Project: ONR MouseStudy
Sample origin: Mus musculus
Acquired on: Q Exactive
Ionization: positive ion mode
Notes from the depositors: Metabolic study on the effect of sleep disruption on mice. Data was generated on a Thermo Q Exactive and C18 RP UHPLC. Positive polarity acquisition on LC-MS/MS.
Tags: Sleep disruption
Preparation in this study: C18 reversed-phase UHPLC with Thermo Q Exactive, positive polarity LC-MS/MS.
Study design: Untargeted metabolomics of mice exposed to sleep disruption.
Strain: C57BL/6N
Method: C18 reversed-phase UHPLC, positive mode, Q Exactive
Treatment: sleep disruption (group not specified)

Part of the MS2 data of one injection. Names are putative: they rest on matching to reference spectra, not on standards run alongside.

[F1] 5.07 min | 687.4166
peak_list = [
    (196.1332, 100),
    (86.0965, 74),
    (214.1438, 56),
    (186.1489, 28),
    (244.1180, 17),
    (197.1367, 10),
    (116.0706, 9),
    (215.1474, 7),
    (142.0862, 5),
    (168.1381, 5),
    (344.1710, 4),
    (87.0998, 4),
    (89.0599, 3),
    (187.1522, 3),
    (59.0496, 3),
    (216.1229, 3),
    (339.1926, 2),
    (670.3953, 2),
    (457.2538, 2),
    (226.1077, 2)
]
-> Likely formula C33H55N3O11 ([M+NH4]+, ion C33H59N4O11+). Likely class: Peptidomimetics.
Structure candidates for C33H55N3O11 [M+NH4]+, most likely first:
0.20 CC(C)C1OC(=O)C(C(C)C)N(C)C(=O)C(C(C)C)OC(=O)C(C(C)C(=O)O)N(C)C(=O)C(C(C)C)OC(=O)C(C(C)C)N(C)C1=O (in silico)
0.03 CC(C)C1OC(=O)C(C(C)C)N(C)C(=O)C(C(C)C)OC(=O)C(C(C)C)N(C)C(=O)C(C(C)C(=O)O)OC(=O)C(C(C)C)N(C)C1=O (in silico)
0.77 not listed
Fragment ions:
m/z 244.1180 C11H18NO5+
m/z 214.1438 C11H20NO3+
m/z 196.1332 C11H18NO2+
m/z 186.1489 C10H20NO2+
m/z 168.1381 C10H18NO+
m/z 142.0862 C7H12NO2+
m/z 116.0706 C5H10NO2+
m/z 86.0965 C5H12N+

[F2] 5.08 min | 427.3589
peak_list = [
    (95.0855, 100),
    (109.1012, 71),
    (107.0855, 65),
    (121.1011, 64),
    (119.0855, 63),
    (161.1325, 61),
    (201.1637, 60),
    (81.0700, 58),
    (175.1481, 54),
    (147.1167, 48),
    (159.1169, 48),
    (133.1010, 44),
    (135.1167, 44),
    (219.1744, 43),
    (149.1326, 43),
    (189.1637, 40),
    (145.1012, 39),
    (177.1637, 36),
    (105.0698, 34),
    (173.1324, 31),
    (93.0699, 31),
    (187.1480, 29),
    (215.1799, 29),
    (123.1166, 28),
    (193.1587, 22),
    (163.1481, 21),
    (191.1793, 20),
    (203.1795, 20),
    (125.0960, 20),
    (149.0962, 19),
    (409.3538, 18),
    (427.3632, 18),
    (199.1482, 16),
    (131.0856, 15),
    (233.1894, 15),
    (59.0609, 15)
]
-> Level 3: related to the [M+H]+ ion of a known compound, CC(=CCCC(C)C1CCC2(C)C3=CCC4C(C)(C)C(=O)CCC4(C)C3CCC12C)C(=O)O, with -CO (-27.9949 Da). Likely C29H46O2, observed as [M+H]+. The formula is firmer than the structure.
Fragment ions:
m/z 219.1744 C15H23O+
m/z 215.1799 C16H23+
m/z 203.1795 C15H23+
m/z 201.1637 C15H21+
m/z 199.1482 C15H19+
m/z 193.1587 C13H21O+
m/z 189.1637 C14H21+
m/z 187.1480 C14H19+
m/z 177.1637 C13H21+
m/z 175.1481 C13H19+
m/z 173.1324 C13H17+
m/z 163.1481 C12H19+
m/z 161.1325 C12H17+
m/z 159.1169 C12H15+
m/z 149.1326 C11H17+
m/z 149.0962 C10H13O+
m/z 147.1167 C11H15+
m/z 145.1012 C11H13+
m/z 135.1167 C10H15+
m/z 131.0856 C10H11+
m/z 123.1166 C9H15+
m/z 119.0855 C9H11+
m/z 109.1012 C8H13+
m/z 107.0855 C8H11+
m/z 105.0698 C8H9+
m/z 95.0855 C7H11+
m/z 93.0699 C7H9+
m/z 81.0700 C6H9+

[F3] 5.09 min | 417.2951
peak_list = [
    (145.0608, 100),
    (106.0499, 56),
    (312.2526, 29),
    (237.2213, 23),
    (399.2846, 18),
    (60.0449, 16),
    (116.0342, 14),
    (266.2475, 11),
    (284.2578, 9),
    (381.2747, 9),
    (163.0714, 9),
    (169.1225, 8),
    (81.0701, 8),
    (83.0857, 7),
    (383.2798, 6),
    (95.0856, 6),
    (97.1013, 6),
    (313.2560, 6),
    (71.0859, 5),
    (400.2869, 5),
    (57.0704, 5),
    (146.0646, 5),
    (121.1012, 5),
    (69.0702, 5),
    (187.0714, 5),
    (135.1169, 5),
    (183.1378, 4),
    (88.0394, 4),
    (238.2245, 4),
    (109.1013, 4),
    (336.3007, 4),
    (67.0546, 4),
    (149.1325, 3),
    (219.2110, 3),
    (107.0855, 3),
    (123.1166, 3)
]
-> Likely formula C21H40N2O6 ([M+H]+, ion C21H41N2O6+). Likely class: Carboxylic acids and derivatives.
Structure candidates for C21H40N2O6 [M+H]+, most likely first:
0.15 CCCCCCCCCCCCCC(O)CC(=O)NCC(=O)NC(CO)C(=O)O (in silico)
0.06 CC(C)CCCCCCCCCCC(O)CC(=O)NCC(=O)NC(CO)C(=O)O (in silico)
0.79 not listed
Fragment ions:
m/z 399.2846 C21H39N2O5+ loss of H2O
m/z 381.2747 C21H37N2O4+ loss of 2 H2O
m/z 312.2526 C18H34NO3+
m/z 284.2578 C17H34NO2+
m/z 266.2475 C17H32NO+
m/z 237.2213 C16H29O+
m/z 187.0714 C7H11N2O4+
m/z 183.1378 C11H19O2+
m/z 169.1225 C10H17O2+
m/z 163.0714 C5H11N2O4+
m/z 145.0608 C5H9N2O3+
m/z 135.1169 C10H15+
m/z 116.0342 C4H6NO3+
m/z 106.0499 C3H8NO3+
m/z 97.1013 C7H13+
m/z 95.0856 C7H11+
m/z 88.0394 C3H6NO2+
m/z 83.0857 C6H11+
m/z 81.0701 C6H9+
m/z 71.0859 C5H11+
m/z 69.0702 C5H9+
m/z 60.0449 C2H6NO+
m/z 57.0704 C4H9+

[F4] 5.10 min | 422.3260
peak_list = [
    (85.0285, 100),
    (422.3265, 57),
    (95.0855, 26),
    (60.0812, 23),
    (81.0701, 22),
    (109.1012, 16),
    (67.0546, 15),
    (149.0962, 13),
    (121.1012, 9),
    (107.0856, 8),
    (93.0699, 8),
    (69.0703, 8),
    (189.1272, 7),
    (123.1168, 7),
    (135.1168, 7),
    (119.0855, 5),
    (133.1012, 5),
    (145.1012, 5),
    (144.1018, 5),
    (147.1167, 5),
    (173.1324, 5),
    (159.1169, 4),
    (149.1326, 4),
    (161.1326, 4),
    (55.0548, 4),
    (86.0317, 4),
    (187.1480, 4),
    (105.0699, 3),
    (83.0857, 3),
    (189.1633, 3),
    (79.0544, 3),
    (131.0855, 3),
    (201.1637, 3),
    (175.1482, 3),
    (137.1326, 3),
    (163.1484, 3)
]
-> The ion is C25H44NO4+. Likely class: Fatty Acyls.
Fragment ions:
m/z 422.3265 precursor
m/z 189.1272 C13H17O+
m/z 173.1324 C13H17+
m/z 161.1326 C12H17+
m/z 159.1169 C12H15+
m/z 149.1326 C11H17+
m/z 149.0962 C10H13O+
m/z 147.1167 C11H15+
m/z 145.1012 C11H13+
m/z 144.1018 C7H14NO2+
m/z 135.1168 C10H15+
m/z 123.1168 C9H15+
m/z 119.0855 C9H11+
m/z 109.1012 C8H13+
m/z 107.0856 C8H11+
m/z 95.0855 C7H11+
m/z 93.0699 C7H9+
m/z 85.0285 C4H5O2+
m/z 81.0701 C6H9+
m/z 69.0703 C5H9+
m/z 67.0546 C5H7+
m/z 60.0812 C3H10N+
m/z 55.0548 C4H7+

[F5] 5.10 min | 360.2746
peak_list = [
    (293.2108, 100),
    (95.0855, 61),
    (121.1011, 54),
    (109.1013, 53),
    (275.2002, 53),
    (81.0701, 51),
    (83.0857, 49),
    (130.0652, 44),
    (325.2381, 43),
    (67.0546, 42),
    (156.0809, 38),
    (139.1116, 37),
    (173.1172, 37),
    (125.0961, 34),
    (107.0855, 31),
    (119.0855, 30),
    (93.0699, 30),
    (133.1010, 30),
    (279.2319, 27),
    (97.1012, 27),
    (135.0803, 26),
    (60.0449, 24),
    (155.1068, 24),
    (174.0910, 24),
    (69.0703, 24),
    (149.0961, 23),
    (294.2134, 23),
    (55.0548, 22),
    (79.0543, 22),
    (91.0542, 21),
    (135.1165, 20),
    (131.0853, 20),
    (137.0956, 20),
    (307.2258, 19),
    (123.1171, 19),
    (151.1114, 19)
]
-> The ion is C19H38NO5+. Likely class: Fatty Acyls.
Fragment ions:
m/z 325.2381 C19H33O4+ loss of H2O + NH3
m/z 307.2258 C19H31O3+ loss of 2 H2O + NH3
m/z 293.2108 C18H29O3+ loss of CH9NO2
m/z 279.2319 C18H31O2+ loss of CH7NO3
m/z 275.2002 C18H27O2+ loss of CH11NO3
m/z 174.0910 C11H12NO+
m/z 173.1172 C9H17O3+
m/z 156.0809 C11H10N+
m/z 155.1068 C9H15O2+
m/z 151.1114 C10H15O+
m/z 149.0961 C10H13O+
m/z 139.1116 C9H15O+
m/z 137.0956 C9H13O+
m/z 135.1165 C10H15+
m/z 135.0803 C9H11O+
m/z 131.0853 C10H11+
m/z 125.0961 C8H13O+
m/z 123.1171 C9H15+
m/z 119.0855 C9H11+
m/z 109.1013 C8H13+
m/z 107.0855 C8H11+
m/z 97.1012 C7H13+
m/z 95.0855 C7H11+
m/z 93.0699 C7H9+
m/z 91.0542 C7H7+
m/z 83.0857 C6H11+
m/z 81.0701 C6H9+
m/z 79.0543 C6H7+
m/z 69.0703 C5H9+
m/z 67.0546 C5H7+
m/z 55.0548 C4H7+

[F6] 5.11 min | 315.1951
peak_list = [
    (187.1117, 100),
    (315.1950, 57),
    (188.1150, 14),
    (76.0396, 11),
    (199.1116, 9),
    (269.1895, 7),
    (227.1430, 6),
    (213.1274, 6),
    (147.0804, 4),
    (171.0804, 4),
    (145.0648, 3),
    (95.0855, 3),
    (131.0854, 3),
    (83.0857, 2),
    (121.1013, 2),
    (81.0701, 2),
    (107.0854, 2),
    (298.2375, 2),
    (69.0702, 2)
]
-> Putatively 1,4a-dimethyl-9-oxo-7-propan-2-yl-3,4,10,10a-tetrahydro-2H-phenanthrene-1-carboxylic acid (C20H26O3, [M+H]+): C12(C)CCCC(C)(C(=O)O)C1CC(=O)c1cc(C(C)C)ccc12 A positional isomer or stereoisomer could give the same spectrum. Belongs to Lipids and lipid-like molecules / Prenol lipids.
Fragment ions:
m/z 315.1950 precursor
m/z 269.1895 C19H25O+ loss of CH2O2
m/z 227.1430 C16H19O+ loss of C4H8O2
m/z 213.1274 C15H17O+
m/z 199.1116 C14H15O+
m/z 187.1117 C13H15O+
m/z 171.0804 C12H11O+
m/z 147.0804 C10H11O+
m/z 145.0648 C10H9O+
m/z 131.0854 C10H11+
m/z 107.0854 C8H11+

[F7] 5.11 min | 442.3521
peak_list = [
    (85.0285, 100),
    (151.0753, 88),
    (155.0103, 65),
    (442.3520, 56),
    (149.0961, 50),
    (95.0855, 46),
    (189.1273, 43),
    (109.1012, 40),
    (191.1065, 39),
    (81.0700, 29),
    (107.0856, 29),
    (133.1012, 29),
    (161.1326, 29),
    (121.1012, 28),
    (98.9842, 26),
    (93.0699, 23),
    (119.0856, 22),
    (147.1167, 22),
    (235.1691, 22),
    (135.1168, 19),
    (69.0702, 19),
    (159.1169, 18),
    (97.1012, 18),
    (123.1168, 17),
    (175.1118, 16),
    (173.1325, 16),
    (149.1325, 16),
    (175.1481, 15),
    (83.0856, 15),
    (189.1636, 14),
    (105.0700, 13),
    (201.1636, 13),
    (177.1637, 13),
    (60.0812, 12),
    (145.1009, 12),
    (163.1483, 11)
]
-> [M+H]+ of CAR 18:1;O, C25H47NO5 (rule-based lipid annotation). Only the carbons, unsaturation and extra oxygens of the chain are known.
Fragment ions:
m/z 442.3520 precursor
m/z 235.1691 C15H23O2+
m/z 201.1636 C15H21+
m/z 191.1065 C12H15O2+
m/z 189.1636 C14H21+
m/z 189.1273 C13H17O+
m/z 177.1637 C13H21+
m/z 175.1481 C13H19+
m/z 175.1118 C12H15O+
m/z 173.1325 C13H17+
m/z 163.1483 C12H19+
m/z 161.1326 C12H17+
m/z 159.1169 C12H15+
m/z 151.0753 C9H11O2+
m/z 149.1325 C11H17+
m/z 149.0961 C10H13O+
m/z 147.1167 C11H15+
m/z 145.1009 C11H13+
m/z 135.1168 C10H15+
m/z 123.1168 C9H15+
m/z 119.0856 C9H11+
m/z 109.1012 C8H13+
m/z 107.0856 C8H11+
m/z 105.0700 C8H9+
m/z 97.1012 C7H13+
m/z 95.0855 C7H11+
m/z 93.0699 C7H9+
m/z 85.0285 C4H5O2+
m/z 83.0856 C6H11+
m/z 81.0700 C6H9+
m/z 69.0702 C5H9+
m/z 60.0812 C3H10N+

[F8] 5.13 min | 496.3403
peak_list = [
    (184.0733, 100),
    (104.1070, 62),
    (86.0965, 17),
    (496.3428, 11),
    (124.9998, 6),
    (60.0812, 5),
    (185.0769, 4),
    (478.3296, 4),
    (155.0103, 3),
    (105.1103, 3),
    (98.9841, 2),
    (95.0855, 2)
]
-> lysophosphatidylcholine; LPC 16:0; C24H50NO7P; [M+H]+.
Fragment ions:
m/z 496.3428 precursor
m/z 184.0733 C5H15NO4P+
m/z 124.9998 C2H6O4P+
m/z 104.1070 C5H14NO+
m/z 86.0965 C5H12N+
m/z 60.0812 C3H10N+

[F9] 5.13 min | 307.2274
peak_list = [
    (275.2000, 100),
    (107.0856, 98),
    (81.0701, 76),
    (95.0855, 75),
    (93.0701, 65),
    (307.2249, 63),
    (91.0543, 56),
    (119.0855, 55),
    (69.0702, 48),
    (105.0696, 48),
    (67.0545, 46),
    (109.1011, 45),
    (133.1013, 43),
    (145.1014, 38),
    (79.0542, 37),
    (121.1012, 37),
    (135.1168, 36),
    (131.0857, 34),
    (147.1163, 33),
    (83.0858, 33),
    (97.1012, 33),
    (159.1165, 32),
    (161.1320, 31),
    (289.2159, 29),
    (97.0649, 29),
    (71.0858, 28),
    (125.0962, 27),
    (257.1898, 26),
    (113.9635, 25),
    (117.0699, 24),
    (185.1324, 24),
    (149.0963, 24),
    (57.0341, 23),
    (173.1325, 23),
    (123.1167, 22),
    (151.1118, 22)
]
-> Best ion formula, uncertain: C19H31O3+.
Fragment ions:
m/z 307.2249 precursor
m/z 289.2159 C19H29O2+ loss of H2O
m/z 275.2000 C18H27O2+ loss of CH4O
m/z 257.1898 C18H25O+ loss of CH6O2
m/z 173.1325 C13H17+
m/z 161.1320 C12H17+
m/z 159.1165 C12H15+
m/z 151.1118 C10H15O+
m/z 149.0963 C10H13O+
m/z 147.1163 C11H15+
m/z 145.1014 C11H13+
m/z 135.1168 C10H15+
m/z 131.0857 C10H11+
m/z 125.0962 C8H13O+
m/z 123.1167 C9H15+
m/z 119.0855 C9H11+
m/z 117.0699 C9H9+
m/z 109.1011 C8H13+
m/z 107.0856 C8H11+
m/z 105.0696 C8H9+
m/z 97.1012 C7H13+
m/z 97.0649 C6H9O+
m/z 95.0855 C7H11+
m/z 93.0701 C7H9+
m/z 91.0543 C7H7+
m/z 83.0858 C6H11+
m/z 81.0701 C6H9+
m/z 79.0542 C6H7+
m/z 71.0858 C5H11+
m/z 69.0702 C5H9+
m/z 67.0545 C5H7+
m/z 57.0341 C3H5O+

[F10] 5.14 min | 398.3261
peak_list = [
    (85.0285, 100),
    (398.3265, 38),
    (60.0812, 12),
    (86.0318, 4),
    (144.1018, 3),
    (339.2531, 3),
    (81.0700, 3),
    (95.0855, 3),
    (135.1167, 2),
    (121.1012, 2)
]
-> Level 3: CAR 16:1 | C23H43NO4 | [M+H]+. The chain is known only by its carbons and double bonds.
Fragment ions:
m/z 398.3265 precursor
m/z 85.0285 C4H5O2+
m/z 60.0812 C3H10N+

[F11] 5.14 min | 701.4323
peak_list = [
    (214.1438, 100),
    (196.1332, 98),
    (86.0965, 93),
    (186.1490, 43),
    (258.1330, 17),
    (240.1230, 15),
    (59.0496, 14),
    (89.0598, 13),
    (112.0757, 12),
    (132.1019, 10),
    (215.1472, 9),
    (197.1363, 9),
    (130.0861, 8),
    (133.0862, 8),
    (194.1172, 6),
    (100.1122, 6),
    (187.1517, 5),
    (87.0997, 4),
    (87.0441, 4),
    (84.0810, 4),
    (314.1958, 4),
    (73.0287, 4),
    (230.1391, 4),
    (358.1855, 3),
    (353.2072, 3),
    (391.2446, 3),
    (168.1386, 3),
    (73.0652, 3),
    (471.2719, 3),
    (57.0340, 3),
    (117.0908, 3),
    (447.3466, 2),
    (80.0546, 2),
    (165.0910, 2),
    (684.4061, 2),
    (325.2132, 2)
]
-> Likely formula C34H57N3O11 ([M+NH4]+, ion C34H61N4O11+). Likely class: Peptidomimetics.
Structure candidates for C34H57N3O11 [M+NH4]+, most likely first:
0.06 CCC(C(=O)O)C1C(=O)OC(C(C)C)C(=O)N(C)C(C(C)C)C(=O)OC(C(C)C)C(=O)N(C)C(C(C)C)C(=O)OC(C(C)C)C(=O)N1C (in silico)
0.04 CC(C)C1OC(=O)C(C(C)C)N(C)C(=O)C(C(C)C)OC(=O)C(C(C)CC(=O)O)N(C)C(=O)C(C(C)C)OC(=O)C(C(C)C)N(C)C1=O (in silico)
0.03 CCC(C(=O)O)C1OC(=O)C(C(C)C)N(C)C(=O)C(C(C)C)OC(=O)C(C(C)C)N(C)C(=O)C(C(C)C)OC(=O)C(C(C)C)N(C)C1=O (in silico)
0.87 not listed
Fragment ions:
m/z 314.1958 C16H28NO5+
m/z 258.1330 C12H20NO5+
m/z 240.1230 C12H18NO4+
m/z 214.1438 C11H20NO3+
m/z 196.1332 C11H18NO2+
m/z 194.1172 C11H16NO2+
m/z 186.1490 C10H20NO2+
m/z 132.1019 C6H14NO2+
m/z 130.0861 C6H12NO2+
m/z 112.0757 C6H10NO+
m/z 100.1122 C6H14N+
m/z 89.0598 C4H9O2+
m/z 87.0441 C4H7O2+
m/z 86.0965 C5H12N+
m/z 84.0810 C5H10N+
m/z 73.0287 C3H5O2+
m/z 59.0496 C3H7O+

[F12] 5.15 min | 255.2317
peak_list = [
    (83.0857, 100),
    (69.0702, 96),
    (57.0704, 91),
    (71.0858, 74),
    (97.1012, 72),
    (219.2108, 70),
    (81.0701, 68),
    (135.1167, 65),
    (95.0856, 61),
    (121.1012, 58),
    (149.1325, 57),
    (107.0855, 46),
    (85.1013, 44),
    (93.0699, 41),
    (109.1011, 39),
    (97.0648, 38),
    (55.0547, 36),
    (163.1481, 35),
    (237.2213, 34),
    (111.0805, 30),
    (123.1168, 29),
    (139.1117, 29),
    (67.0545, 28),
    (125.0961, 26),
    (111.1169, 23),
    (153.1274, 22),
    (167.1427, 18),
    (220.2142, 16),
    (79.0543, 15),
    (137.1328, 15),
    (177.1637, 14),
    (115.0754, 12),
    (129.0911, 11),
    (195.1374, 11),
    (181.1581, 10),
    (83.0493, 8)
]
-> The ion is C16H31O2+. Likely class: Fatty Acyls.
Fragment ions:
m/z 237.2213 C16H29O+ loss of H2O
m/z 219.2108 C16H27+ loss of 2 H2O
m/z 181.1581 C12H21O+ loss of C4H10O
m/z 177.1637 C13H21+ loss of C3H10O2
m/z 167.1427 C11H19O+ loss of C5H12O
m/z 153.1274 C10H17O+
m/z 139.1117 C9H15O+
m/z 137.1328 C10H17+
m/z 135.1167 C10H15+
m/z 129.0911 C7H13O2+
m/z 125.0961 C8H13O+
m/z 123.1168 C9H15+
m/z 115.0754 C6H11O2+
m/z 111.1169 C8H15+
m/z 111.0805 C7H11O+
m/z 109.1011 C8H13+
m/z 107.0855 C8H11+
m/z 97.1012 C7H13+
m/z 97.0648 C6H9O+
m/z 95.0856 C7H11+
m/z 93.0699 C7H9+
m/z 85.1013 C6H13+
m/z 83.0857 C6H11+
m/z 83.0493 C5H7O+
m/z 81.0701 C6H9+
m/z 79.0543 C6H7+
m/z 71.0858 C5H11+
m/z 69.0702 C5H9+
m/z 67.0545 C5H7+
m/z 57.0704 C4H9+
m/z 55.0547 C4H7+

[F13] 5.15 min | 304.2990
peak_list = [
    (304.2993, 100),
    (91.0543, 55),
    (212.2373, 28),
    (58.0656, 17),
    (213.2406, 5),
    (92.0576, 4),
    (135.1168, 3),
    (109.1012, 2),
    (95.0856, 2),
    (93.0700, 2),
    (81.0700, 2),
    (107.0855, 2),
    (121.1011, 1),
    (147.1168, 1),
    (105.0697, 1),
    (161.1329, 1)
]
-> Benzododecinium, CCCCCCCCCCCC[N+](C)(C)Cc1ccccc1 or a close isomer (C21H38N, [M]+). Likely class: Benzene and substituted derivatives.
Structure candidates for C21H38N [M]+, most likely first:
0.93 Benzododecinium, CCCCCCCCCCCC[N+](C)(C)Cc1ccccc1
0.07 not listed
Fragment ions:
m/z 304.2993 precursor
m/z 212.2373 C14H30N+ loss of C7H8
m/z 135.1168 C10H15+
m/z 109.1012 C8H13+
m/z 91.0543 C7H7+
m/z 58.0656 C3H8N+

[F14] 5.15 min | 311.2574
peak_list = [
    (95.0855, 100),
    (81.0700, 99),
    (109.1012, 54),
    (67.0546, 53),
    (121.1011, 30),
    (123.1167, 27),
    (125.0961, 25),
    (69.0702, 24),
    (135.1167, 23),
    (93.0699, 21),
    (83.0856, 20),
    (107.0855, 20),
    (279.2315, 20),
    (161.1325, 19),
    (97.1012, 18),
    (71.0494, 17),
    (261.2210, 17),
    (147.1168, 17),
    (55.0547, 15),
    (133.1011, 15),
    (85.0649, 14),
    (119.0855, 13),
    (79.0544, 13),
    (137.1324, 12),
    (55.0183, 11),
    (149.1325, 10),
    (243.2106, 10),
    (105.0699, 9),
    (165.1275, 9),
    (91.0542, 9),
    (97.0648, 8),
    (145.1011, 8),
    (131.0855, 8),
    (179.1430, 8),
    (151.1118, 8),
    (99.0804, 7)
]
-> The ion is C19H35O3+. Likely class: Fatty Acyls.
Fragment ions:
m/z 279.2315 C18H31O2+ loss of CH4O
m/z 261.2210 C18H29O+ loss of CH6O2
m/z 243.2106 C18H27+ loss of CH8O3
m/z 179.1430 C12H19O+
m/z 165.1275 C11H17O+
m/z 161.1325 C12H17+
m/z 151.1118 C10H15O+
m/z 149.1325 C11H17+
m/z 147.1168 C11H15+
m/z 145.1011 C11H13+
m/z 137.1324 C10H17+
m/z 135.1167 C10H15+
m/z 131.0855 C10H11+
m/z 125.0961 C8H13O+
m/z 123.1167 C9H15+
m/z 119.0855 C9H11+
m/z 109.1012 C8H13+
m/z 107.0855 C8H11+
m/z 105.0699 C8H9+
m/z 99.0804 C6H11O+
m/z 97.1012 C7H13+
m/z 97.0648 C6H9O+
m/z 95.0855 C7H11+
m/z 93.0699 C7H9+
m/z 91.0542 C7H7+
m/z 85.0649 C5H9O+
m/z 83.0856 C6H11+
m/z 81.0700 C6H9+
m/z 79.0544 C6H7+
m/z 71.0494 C4H7O+
m/z 69.0702 C5H9+
m/z 67.0546 C5H7+
m/z 55.0547 C4H7+
m/z 55.0183 C3H3O+

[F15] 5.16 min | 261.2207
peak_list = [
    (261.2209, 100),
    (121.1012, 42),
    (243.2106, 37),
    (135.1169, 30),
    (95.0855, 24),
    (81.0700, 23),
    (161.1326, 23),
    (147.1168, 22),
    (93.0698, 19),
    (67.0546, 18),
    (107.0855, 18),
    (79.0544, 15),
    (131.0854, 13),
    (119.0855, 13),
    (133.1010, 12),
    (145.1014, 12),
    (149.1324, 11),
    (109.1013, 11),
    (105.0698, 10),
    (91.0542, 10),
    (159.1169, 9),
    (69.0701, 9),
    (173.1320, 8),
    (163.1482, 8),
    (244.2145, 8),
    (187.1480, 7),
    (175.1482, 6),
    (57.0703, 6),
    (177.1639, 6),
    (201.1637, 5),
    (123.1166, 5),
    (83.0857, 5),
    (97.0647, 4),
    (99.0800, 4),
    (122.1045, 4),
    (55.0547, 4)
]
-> The ion is C18H29O+. Likely class: Fatty Acyls.
Fragment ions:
m/z 261.2209 precursor
m/z 243.2106 C18H27+ loss of H2O
m/z 201.1637 C15H21+ loss of C3H8O
m/z 187.1480 C14H19+ loss of C4H10O
m/z 177.1639 C13H21+ loss of C5H8O
m/z 175.1482 C13H19+ loss of C5H10O
m/z 173.1320 C13H17+ loss of C5H12O
m/z 163.1482 C12H19+ loss of C6H10O
m/z 161.1326 C12H17+
m/z 159.1169 C12H15+
m/z 149.1324 C11H17+
m/z 147.1168 C11H15+
m/z 145.1014 C11H13+
m/z 135.1169 C10H15+
m/z 131.0854 C10H11+
m/z 123.1166 C9H15+
m/z 119.0855 C9H11+
m/z 109.1013 C8H13+
m/z 107.0855 C8H11+
m/z 105.0698 C8H9+
m/z 99.0800 C6H11O+
m/z 97.0647 C6H9O+
m/z 95.0855 C7H11+
m/z 93.0698 C7H9+
m/z 91.0542 C7H7+
m/z 83.0857 C6H11+
m/z 81.0700 C6H9+
m/z 79.0544 C6H7+
m/z 69.0701 C5H9+
m/z 67.0546 C5H7+
m/z 57.0703 C4H9+
m/z 55.0547 C4H7+

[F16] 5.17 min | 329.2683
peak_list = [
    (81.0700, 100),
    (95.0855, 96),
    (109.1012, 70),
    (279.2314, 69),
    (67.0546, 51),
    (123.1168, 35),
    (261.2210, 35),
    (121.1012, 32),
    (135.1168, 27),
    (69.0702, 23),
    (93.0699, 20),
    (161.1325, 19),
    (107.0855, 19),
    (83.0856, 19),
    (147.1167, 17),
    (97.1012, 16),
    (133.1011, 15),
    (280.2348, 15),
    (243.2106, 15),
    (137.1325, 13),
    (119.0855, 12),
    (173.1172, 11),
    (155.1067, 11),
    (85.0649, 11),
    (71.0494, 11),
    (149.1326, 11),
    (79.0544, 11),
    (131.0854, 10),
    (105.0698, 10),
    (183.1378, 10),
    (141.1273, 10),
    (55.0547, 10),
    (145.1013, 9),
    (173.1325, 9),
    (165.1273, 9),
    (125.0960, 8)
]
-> Likely formula C19H36O4 ([M+H]+, ion C19H37O4+).
Fragment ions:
m/z 279.2314 C18H31O2+ loss of CH6O2
m/z 261.2210 C18H29O+ loss of CH8O3
m/z 243.2106 C18H27+ loss of CH10O4
m/z 183.1378 C11H19O2+
m/z 173.1325 C13H17+
m/z 173.1172 C9H17O3+
m/z 165.1273 C11H17O+
m/z 161.1325 C12H17+
m/z 155.1067 C9H15O2+
m/z 149.1326 C11H17+
m/z 147.1167 C11H15+
m/z 145.1013 C11H13+
m/z 141.1273 C9H17O+
m/z 137.1325 C10H17+
m/z 135.1168 C10H15+
m/z 131.0854 C10H11+
m/z 125.0960 C8H13O+
m/z 123.1168 C9H15+
m/z 119.0855 C9H11+
m/z 109.1012 C8H13+
m/z 107.0855 C8H11+
m/z 105.0698 C8H9+
m/z 97.1012 C7H13+
m/z 95.0855 C7H11+
m/z 93.0699 C7H9+
m/z 85.0649 C5H9O+
m/z 83.0856 C6H11+
m/z 81.0700 C6H9+
m/z 79.0544 C6H7+
m/z 71.0494 C4H7O+
m/z 69.0702 C5H9+
m/z 67.0546 C5H7+
m/z 55.0547 C4H7+
